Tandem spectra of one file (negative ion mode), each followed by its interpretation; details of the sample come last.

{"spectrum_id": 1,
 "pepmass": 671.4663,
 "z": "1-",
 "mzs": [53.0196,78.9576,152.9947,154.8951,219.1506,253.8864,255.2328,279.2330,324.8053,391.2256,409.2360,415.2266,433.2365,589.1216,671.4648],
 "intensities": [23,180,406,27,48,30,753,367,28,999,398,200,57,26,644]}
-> Level 3: PA 16:0_18:2 | C37H69O8P | [M-H]-. tR 927 s. CE 21.5.
Fragment ions: m/z 255.2328 C16H31O2- | m/z 279.2330 C18H31O2- | m/z 391.2256 C19H36O6P- | m/z 409.2360 C19H38O7P- | m/z 415.2266 C21H36O6P- | m/z 433.2365 C21H38O7P- | m/z 671.4648 C37H68O8P- (precursor)

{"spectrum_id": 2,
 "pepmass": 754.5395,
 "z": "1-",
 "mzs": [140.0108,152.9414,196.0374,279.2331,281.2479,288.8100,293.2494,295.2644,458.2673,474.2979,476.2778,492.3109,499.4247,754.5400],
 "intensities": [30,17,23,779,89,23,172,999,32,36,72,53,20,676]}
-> Head-group and chain ions give phosphatidylethanolamine: PE 18:2_19:1, C42H78NO8P, [M-H]-. tR 928 s. CE 21.5.
Fragment ions: m/z 279.2331 C18H31O2- | m/z 281.2479 C18H33O2- | m/z 293.2494 C19H33O2- | m/z 295.2644 C19H35O2- | m/z 476.2778 C23H43NO7P- | m/z 492.3109 C24H47NO7P- | m/z 754.5400 C42H77NO8P- (precursor)

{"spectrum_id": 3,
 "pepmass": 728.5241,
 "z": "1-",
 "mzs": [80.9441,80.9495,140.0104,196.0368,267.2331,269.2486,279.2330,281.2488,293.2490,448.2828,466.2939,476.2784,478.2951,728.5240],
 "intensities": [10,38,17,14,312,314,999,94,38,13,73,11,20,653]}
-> phosphatidylethanolamine; PE 17:0_18:2; C40H76NO8P; [M-H]-. tR 932 s. CE 21.5.
Fragment ions: m/z 267.2331 C17H31O2- | m/z 269.2486 C17H33O2- | m/z 279.2330 C18H31O2- | m/z 281.2488 C18H33O2- | m/z 466.2939 C22H45NO7P- | m/z 728.5240 C40H75NO8P- (precursor)

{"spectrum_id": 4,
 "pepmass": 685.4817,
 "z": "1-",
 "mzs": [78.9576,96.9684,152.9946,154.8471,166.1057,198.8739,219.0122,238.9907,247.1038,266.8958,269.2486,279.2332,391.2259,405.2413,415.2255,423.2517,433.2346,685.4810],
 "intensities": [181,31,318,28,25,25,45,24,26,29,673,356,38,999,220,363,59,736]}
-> Fragments are those of a phosphatidic acid. Mass fits PA 17:0_18:2, C38H71O8P, as [M-H]-. tR 932 s. CE 21.5.
Fragment ions: m/z 269.2486 C17H33O2- | m/z 279.2332 C18H31O2- | m/z 405.2413 C20H38O6P- | m/z 415.2255 C21H36O6P- | m/z 423.2517 C20H40O7P- | m/z 685.4810 C38H70O8P- (precursor)

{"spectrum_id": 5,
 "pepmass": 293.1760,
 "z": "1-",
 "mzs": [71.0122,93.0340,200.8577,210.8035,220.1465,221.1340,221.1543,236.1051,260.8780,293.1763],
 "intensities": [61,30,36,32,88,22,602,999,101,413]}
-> Likely formula C17H26O4 ([M-H]-, ion C17H25O4-). tR 935 s. CE 21.5.
Ranked candidates for C17H26O4 [M-H]-: CC(C)(C)C1=CC(O)(CCC(=O)O)C=C(C(C)(C)C)C1=O: 0.37 | CCOC(=O)C1=CC(O)(C(C)(C)C)C(=O)C(C(C)(C)C)=C1: 0.04 | (3,5-ditert-butyl-4-hydroxyphenyl) 3-hydroxypropanoate, CC(C)(C)c1cc(OC(=O)CCO)cc(C(C)(C)C)c1O: 0.04 | none of these: 0.55
Fragment ions: m/z 221.1543 C14H21O2- (C3H4O2 lost) | m/z 236.1051 C13H16O4-• | m/z 293.1763 C17H25O4- (precursor)

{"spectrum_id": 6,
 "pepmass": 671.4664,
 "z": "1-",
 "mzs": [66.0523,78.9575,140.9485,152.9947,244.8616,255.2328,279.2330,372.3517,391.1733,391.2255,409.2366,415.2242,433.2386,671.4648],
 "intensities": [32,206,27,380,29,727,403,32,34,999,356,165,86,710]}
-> Fragments are those of a phosphatidic acid. Mass fits PA 16:0_18:2, C37H69O8P, as [M-H]-. tR 939 s. CE 21.5.
Fragment ions: m/z 255.2328 C16H31O2- | m/z 279.2330 C18H31O2- | m/z 391.2255 C19H36O6P- | m/z 409.2366 C19H38O7P- | m/z 415.2242 C21H36O6P- | m/z 671.4648 C37H68O8P- (precursor)

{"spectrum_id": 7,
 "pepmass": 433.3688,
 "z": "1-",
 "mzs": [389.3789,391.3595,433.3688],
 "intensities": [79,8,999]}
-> Likely formula C28H50O3 ([M-H]-, ion C28H49O3-). tR 942 s. CE 21.5.
Ranked candidates for C28H50O3 [M-H]-: 4-hydroxy-6-tricosylpyran-2-one, CCCCCCCCCCCCCCCCCCCCCCCc1cc(O)cc(=O)o1: 0.49 | none of these: 0.51
Fragment ions: m/z 389.3789 C27H49O- (CO2 lost) | m/z 433.3688 C28H49O3- (precursor)

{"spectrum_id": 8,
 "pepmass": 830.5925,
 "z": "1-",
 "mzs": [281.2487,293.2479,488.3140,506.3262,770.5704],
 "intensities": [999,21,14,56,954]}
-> Lipid: PC 18:1_18:1 (C44H84NO8P, [M+HCOO]-). tR 942 s. CE 21.5.
Fragment ions: m/z 281.2487 C18H33O2- | m/z 506.3262 C25H49NO7P- | m/z 770.5704 C43H81NO8P- (C2H4O2 lost)

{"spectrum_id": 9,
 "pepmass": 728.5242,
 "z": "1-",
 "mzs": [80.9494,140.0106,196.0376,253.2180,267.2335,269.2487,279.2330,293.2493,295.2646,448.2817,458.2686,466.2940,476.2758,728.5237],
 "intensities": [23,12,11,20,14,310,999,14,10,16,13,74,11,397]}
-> Level 3: PE 17:0_18:2 | C40H76NO8P | [M-H]-. tR 943 s. CE 21.5.
Fragment ions: m/z 269.2487 C17H33O2- | m/z 279.2330 C18H31O2- | m/z 466.2940 C22H45NO7P- | m/z 728.5237 C40H75NO8P- (precursor)

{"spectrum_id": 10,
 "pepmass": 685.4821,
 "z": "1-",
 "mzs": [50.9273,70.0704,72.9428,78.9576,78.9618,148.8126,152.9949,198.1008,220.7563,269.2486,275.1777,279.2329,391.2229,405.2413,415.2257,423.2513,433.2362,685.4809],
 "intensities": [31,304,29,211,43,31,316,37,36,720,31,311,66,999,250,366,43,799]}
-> phosphatidic acid; PA 17:0_18:2; C38H71O8P; [M-H]-. Double-bond positions are not determined. tR 943 s. CE 21.5.
Fragment ions: m/z 152.9949 C3H6O5P- | m/z 269.2486 C17H33O2- | m/z 279.2329 C18H31O2- | m/z 405.2413 C20H38O6P- | m/z 415.2257 C21H36O6P- | m/z 423.2513 C20H40O7P- | m/z 433.2362 C21H38O7P- | m/z 685.4809 C38H70O8P- (precursor)

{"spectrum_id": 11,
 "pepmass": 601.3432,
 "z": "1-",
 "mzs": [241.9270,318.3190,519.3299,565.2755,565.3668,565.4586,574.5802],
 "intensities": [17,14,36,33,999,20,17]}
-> No annotation. tR 947 s. CE 21.5.

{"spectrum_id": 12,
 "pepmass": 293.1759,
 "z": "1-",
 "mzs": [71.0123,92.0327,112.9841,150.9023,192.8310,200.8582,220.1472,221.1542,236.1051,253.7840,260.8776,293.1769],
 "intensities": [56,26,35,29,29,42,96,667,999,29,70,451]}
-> Likely formula C17H26O4 ([M-H]-, ion C17H25O4-). tR 947 s. CE 21.5.
Ranked candidates for C17H26O4 [M-H]-: CC(C)(C)C1=CC(O)(CCC(=O)O)C=C(C(C)(C)C)C1=O: 0.37 | CCOC(=O)C1=CC(O)(C(C)(C)C)C(=O)C(C(C)(C)C)=C1: 0.04 | (3,5-ditert-butyl-4-hydroxyphenyl) 3-hydroxypropanoate, CC(C)(C)c1cc(OC(=O)CCO)cc(C(C)(C)C)c1O: 0.04 | none of these: 0.55
Fragment ions: m/z 221.1542 C14H21O2- (C3H4O2 lost) | m/z 236.1051 C13H16O4-• | m/z 293.1769 C17H25O4- (precursor)

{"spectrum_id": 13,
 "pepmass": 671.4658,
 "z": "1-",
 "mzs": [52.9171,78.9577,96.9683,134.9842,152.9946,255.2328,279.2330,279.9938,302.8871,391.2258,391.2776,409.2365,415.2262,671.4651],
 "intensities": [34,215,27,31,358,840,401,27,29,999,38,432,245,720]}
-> Level 3: PA 16:0_18:2 | C37H69O8P | [M-H]-. Chain lengths come from the fragments; sn-positions and double-bond positions are open. tR 950 s. CE 21.5.
Fragment ions: m/z 255.2328 C16H31O2- | m/z 279.2330 C18H31O2- | m/z 391.2258 C19H36O6P- | m/z 409.2365 C19H38O7P- | m/z 415.2262 C21H36O6P- | m/z 671.4651 C37H68O8P- (precursor)

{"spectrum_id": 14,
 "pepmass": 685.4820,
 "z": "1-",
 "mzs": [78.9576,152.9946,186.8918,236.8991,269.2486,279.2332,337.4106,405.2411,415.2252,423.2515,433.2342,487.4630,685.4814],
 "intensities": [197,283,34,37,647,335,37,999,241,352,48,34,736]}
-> phosphatidic acid; PA 17:0_18:2; C38H71O8P; [M-H]-. tR 955 s. CE 21.5.
Fragment ions: m/z 269.2486 C17H33O2- | m/z 279.2332 C18H31O2- | m/z 405.2411 C20H38O6P- | m/z 415.2252 C21H36O6P- | m/z 423.2515 C20H40O7P- | m/z 685.4814 C38H70O8P- (precursor)

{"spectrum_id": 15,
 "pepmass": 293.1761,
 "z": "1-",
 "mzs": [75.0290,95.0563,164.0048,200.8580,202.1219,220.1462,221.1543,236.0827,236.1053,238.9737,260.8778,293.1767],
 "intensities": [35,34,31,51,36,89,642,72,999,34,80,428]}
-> Likely formula C17H26O4 ([M-H]-, ion C17H25O4-). tR 958 s. CE 21.5.
Ranked candidates for C17H26O4 [M-H]-: CC(C)(C)C1=CC(O)(CCC(=O)O)C=C(C(C)(C)C)C1=O: 0.37 | CCOC(=O)C1=CC(O)(C(C)(C)C)C(=O)C(C(C)(C)C)=C1: 0.04 | (3,5-ditert-butyl-4-hydroxyphenyl) 3-hydroxypropanoate, CC(C)(C)c1cc(OC(=O)CCO)cc(C(C)(C)C)c1O: 0.04 | none of these: 0.55
Fragment ions: m/z 221.1543 C14H21O2- (C3H4O2 lost) | m/z 236.1053 C13H16O4-• | m/z 293.1767 C17H25O4- (precursor)

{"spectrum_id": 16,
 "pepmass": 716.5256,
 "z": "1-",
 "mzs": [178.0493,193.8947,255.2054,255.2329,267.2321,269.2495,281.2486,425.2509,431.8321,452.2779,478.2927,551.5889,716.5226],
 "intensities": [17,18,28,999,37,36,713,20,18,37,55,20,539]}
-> Likely formula C39H76NO8P ([M-H]-, ion C39H75NO8P-). tR 960 s. CE 21.5.
Fragment ions: m/z 255.2329 C16H31O2- | m/z 281.2486 C18H33O2- | m/z 478.2927 C23H45NO7P- | m/z 716.5226 C39H75NO8P- (precursor)

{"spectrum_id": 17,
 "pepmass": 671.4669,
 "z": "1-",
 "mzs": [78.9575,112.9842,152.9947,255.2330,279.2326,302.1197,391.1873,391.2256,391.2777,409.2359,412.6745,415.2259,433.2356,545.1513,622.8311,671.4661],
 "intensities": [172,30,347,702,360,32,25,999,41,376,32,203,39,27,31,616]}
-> PA 16:0_18:2, C37H69O8P, [M-H]-; phosphatidic acid by its class-specific fragments. tR 961 s. CE 21.5.
Fragment ions: m/z 255.2330 C16H31O2- | m/z 279.2326 C18H31O2- | m/z 391.2256 C19H36O6P- | m/z 409.2359 C19H38O7P- | m/z 415.2259 C21H36O6P- | m/z 671.4661 C37H68O8P- (precursor)

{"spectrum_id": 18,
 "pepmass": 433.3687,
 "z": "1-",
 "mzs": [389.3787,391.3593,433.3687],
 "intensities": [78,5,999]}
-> Likely formula C28H50O3 ([M-H]-, ion C28H49O3-). tR 964 s. CE 21.5.
Ranked candidates for C28H50O3 [M-H]-: 4-hydroxy-6-tricosylpyran-2-one, CCCCCCCCCCCCCCCCCCCCCCCc1cc(O)cc(=O)o1: 0.49 | none of these: 0.51
Fragment ions: m/z 389.3787 C27H49O- (CO2 lost) | m/z 433.3687 C28H49O3- (precursor)

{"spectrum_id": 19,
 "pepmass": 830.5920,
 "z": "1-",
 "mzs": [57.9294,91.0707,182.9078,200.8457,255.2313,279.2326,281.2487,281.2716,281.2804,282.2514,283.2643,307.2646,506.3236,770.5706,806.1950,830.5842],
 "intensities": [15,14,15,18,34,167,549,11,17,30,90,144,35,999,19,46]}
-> Head-group and chain ions give phosphatidylcholine: PC 18:1_18:1, C44H84NO8P, [M+HCOO]-. Chain lengths come from the fragments; sn-positions and double-bond positions are open. tR 964 s. CE 21.5.
Fragment ions: m/z 279.2326 C18H31O2- | m/z 281.2487 C18H33O2- | m/z 283.2643 C18H35O2- | m/z 307.2646 C20H35O2- | m/z 770.5706 C43H81NO8P- (C2H4O2 lost) | m/z 830.5842 C45H85NO10P- (precursor)

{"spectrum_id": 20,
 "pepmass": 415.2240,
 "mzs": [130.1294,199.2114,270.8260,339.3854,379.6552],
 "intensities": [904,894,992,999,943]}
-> No confident match or formula. tR 965 s. CE 21.5.

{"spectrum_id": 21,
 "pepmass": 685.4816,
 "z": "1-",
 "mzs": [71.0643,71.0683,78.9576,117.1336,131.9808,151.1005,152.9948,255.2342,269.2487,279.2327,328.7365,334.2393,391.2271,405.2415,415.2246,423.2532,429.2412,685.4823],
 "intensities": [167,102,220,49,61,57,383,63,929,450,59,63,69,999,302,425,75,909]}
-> Head-group and chain ions give phosphatidic acid: PA 17:0_18:2, C38H71O8P, [M-H]-. tR 966 s. CE 21.5.
Fragment ions: m/z 269.2487 C17H33O2- | m/z 279.2327 C18H31O2- | m/z 405.2415 C20H38O6P- | m/z 415.2246 C21H36O6P- | m/z 429.2412 C22H38O6P- | m/z 685.4823 C38H70O8P- (precursor)

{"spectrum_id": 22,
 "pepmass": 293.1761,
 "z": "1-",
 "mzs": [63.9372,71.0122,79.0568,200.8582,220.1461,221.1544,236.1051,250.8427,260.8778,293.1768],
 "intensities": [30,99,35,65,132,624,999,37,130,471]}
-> Likely formula C17H26O4 ([M-H]-, ion C17H25O4-). tR 969 s. CE 21.5.
Ranked candidates for C17H26O4 [M-H]-: CC(C)(C)C1=CC(O)(CCC(=O)O)C=C(C(C)(C)C)C1=O: 0.37 | CCOC(=O)C1=CC(O)(C(C)(C)C)C(=O)C(C(C)(C)C)=C1: 0.04 | (3,5-ditert-butyl-4-hydroxyphenyl) 3-hydroxypropanoate, CC(C)(C)c1cc(OC(=O)CCO)cc(C(C)(C)C)c1O: 0.04 | none of these: 0.55
Fragment ions: m/z 220.1461 C14H20O2-• | m/z 221.1544 C14H21O2- (C3H4O2 lost) | m/z 236.1051 C13H16O4-• | m/z 293.1768 C17H25O4- (precursor)

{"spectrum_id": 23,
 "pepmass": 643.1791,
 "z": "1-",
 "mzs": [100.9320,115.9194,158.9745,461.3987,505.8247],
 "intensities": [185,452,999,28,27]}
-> Not annotated. tR 972 s. CE 21.5.

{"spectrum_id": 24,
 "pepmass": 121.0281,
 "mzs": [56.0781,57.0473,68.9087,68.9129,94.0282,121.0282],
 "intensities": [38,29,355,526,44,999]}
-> No annotation. tR 972 s. CE 21.5.

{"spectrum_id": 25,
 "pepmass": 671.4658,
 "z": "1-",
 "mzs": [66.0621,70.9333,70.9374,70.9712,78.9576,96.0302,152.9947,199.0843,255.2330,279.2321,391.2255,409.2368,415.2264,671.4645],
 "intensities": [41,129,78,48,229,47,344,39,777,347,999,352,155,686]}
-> Lipid: PA 16:0_18:2 (C37H69O8P, [M-H]-). tR 973 s. CE 21.5.
Fragment ions: m/z 255.2330 C16H31O2- | m/z 279.2321 C18H31O2- | m/z 391.2255 C19H36O6P- | m/z 409.2368 C19H38O7P- | m/z 415.2264 C21H36O6P- | m/z 671.4645 C37H68O8P- (precursor)

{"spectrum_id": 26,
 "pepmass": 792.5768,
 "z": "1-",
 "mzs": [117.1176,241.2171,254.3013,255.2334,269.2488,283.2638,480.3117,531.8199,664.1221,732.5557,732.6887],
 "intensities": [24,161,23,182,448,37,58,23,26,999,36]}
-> Lipid: PC 16:0_17:0 (C41H82NO8P, [M+HCOO]-). Branching and the place of the chain on the backbone are not determined. tR 977 s. CE 21.5.
Fragment ions: m/z 241.2171 C15H29O2- | m/z 255.2334 C16H31O2- | m/z 269.2488 C17H33O2- | m/z 732.5557 C40H79NO8P- (C2H4O2 lost)

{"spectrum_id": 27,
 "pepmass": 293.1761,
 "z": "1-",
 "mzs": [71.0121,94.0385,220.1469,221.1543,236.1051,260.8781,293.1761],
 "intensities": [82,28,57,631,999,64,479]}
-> Likely formula C17H26O4 ([M-H]-, ion C17H25O4-). tR 980 s. CE 21.5.
Ranked candidates for C17H26O4 [M-H]-: CC(C)(C)C1=CC(O)(CCC(=O)O)C=C(C(C)(C)C)C1=O: 0.37 | CCOC(=O)C1=CC(O)(C(C)(C)C)C(=O)C(C(C)(C)C)=C1: 0.04 | (3,5-ditert-butyl-4-hydroxyphenyl) 3-hydroxypropanoate, CC(C)(C)c1cc(OC(=O)CCO)cc(C(C)(C)C)c1O: 0.04 | none of these: 0.55
Fragment ions: m/z 221.1543 C14H21O2- (C3H4O2 lost) | m/z 236.1051 C13H16O4-• | m/z 293.1761 C17H25O4- (precursor)

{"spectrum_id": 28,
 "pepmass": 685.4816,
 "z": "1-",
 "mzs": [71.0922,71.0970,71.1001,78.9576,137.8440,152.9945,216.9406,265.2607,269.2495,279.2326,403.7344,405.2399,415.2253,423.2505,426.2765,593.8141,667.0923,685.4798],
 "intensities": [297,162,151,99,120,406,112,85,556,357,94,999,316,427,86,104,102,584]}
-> Lipid: PA 17:0_18:2 (C38H71O8P, [M-H]-). tR 982 s. CE 21.5.
Fragment ions: m/z 269.2495 C17H33O2- | m/z 279.2326 C18H31O2- | m/z 405.2399 C20H38O6P- | m/z 415.2253 C21H36O6P- | m/z 423.2505 C20H40O7P- | m/z 685.4798 C38H70O8P- (precursor)

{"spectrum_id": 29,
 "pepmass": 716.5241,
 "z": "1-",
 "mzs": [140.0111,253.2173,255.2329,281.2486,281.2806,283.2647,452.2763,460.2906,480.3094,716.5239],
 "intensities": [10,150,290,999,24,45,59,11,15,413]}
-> Level 3: PE 16:0_18:1 | C39H76NO8P | [M-H]-. tR 983 s. CE 21.5.
Fragment ions: m/z 253.2173 C16H29O2- | m/z 255.2329 C16H31O2- | m/z 281.2486 C18H33O2- | m/z 283.2647 C18H35O2- | m/z 716.5239 C39H75NO8P- (precursor)

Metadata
Species: Solanum lycopersicum
MS platform: Thermo Q Exactive Plus Orbitrap
Treatment: hypoxia (48 h waterlogging)
Method: C30 reversed phase, negative mode
Extract: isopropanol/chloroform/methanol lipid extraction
Material: roots
Strain: Moneymaker
This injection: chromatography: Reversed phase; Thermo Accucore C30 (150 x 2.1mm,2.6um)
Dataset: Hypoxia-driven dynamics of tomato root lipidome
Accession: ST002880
